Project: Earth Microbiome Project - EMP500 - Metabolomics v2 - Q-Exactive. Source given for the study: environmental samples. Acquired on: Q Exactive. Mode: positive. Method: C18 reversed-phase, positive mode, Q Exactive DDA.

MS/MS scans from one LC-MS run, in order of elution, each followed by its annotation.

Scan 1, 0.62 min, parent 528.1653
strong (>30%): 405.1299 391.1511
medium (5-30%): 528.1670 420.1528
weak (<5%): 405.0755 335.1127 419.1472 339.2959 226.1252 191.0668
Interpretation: Not annotated.

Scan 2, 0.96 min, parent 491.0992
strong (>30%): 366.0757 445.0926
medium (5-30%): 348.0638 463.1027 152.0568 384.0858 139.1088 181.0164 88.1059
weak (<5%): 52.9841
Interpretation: No confident match or formula.

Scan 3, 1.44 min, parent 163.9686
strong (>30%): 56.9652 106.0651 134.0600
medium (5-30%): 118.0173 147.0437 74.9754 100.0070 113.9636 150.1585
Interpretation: No confident match or formula.

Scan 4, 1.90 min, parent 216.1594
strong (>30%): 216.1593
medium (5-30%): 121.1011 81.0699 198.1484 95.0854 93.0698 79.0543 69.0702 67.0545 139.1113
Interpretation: Likely formula C11H21NO3 ([M+H]+, ion C11H22NO3+). Confidence 0.89.
Peak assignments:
  216.1593 = precursor
  198.1484 = C11H20NO2+
  139.1113 = C9H15O+
  121.1011 = C9H13+
  95.0854 = C7H11+
  93.0698 = C7H9+
  81.0699 = C6H9+
  79.0543 = C6H7+
  69.0702 = C5H9+
  67.0545 = C5H7+

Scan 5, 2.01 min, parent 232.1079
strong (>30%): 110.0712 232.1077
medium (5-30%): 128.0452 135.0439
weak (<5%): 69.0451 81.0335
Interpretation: Likely formula C12H13N3O2 ([M+H]+, ion C12H14N3O2+). Class: Benzodioxoles. Confidence 0.97.
Peak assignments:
  232.1077 = precursor
  135.0439 = C8H7O2+
  128.0452 = C4H6N3O2+
  110.0712 = C5H8N3+
Possible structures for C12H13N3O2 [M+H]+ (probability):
  Preclathridine A, Cn1cc(Cc2ccc3c(c2)OCO3)nc1N 26%
  4-(1,3-benzodioxol-5-ylmethyl)-5-methyl-1H-imidazol-2-amine, Cc1[nH]c(N)nc1Cc1ccc2c(c1)OCO2 24%
  not listed 50%

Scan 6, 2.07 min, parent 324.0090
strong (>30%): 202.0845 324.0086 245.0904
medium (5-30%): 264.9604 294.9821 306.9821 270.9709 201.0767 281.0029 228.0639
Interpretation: Likely formula C11H10BrN5O2 ([M+H]+, ion C11H11BrN5O2+). Class: Pyrroloazepines. Confidence 0.99.
Peak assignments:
  324.0086 = precursor
  306.9821 = C11H8BrN4O2+
  294.9821 = C10H8BrN4O2+
  281.0029 = C10H10BrN4O+
  264.9604 = C10H6BrN2O2+
  245.0904 = C11H11N5O2+•
  228.0639 = C11H8N4O2+•
  202.0845 = C10H10N4O+•
  201.0767 = C10H9N4O+
Possible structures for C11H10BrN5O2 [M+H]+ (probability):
  10Z-Hymenialdisine, NC1=NC(=O)C(=C2CCNC(=O)c3[nH]c(Br)cc32)N1 30%
  Nc1nc(O)c(C2=CCNC(=O)c3[nH]cc(Br)c32)[nH]1 19%
  not listed 51%

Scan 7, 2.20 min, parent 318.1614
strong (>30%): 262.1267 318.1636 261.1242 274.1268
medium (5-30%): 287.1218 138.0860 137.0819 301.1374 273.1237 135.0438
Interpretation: No annotation.

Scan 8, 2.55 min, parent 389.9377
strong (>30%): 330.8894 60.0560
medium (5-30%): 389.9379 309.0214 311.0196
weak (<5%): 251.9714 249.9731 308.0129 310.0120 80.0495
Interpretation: Not annotated.
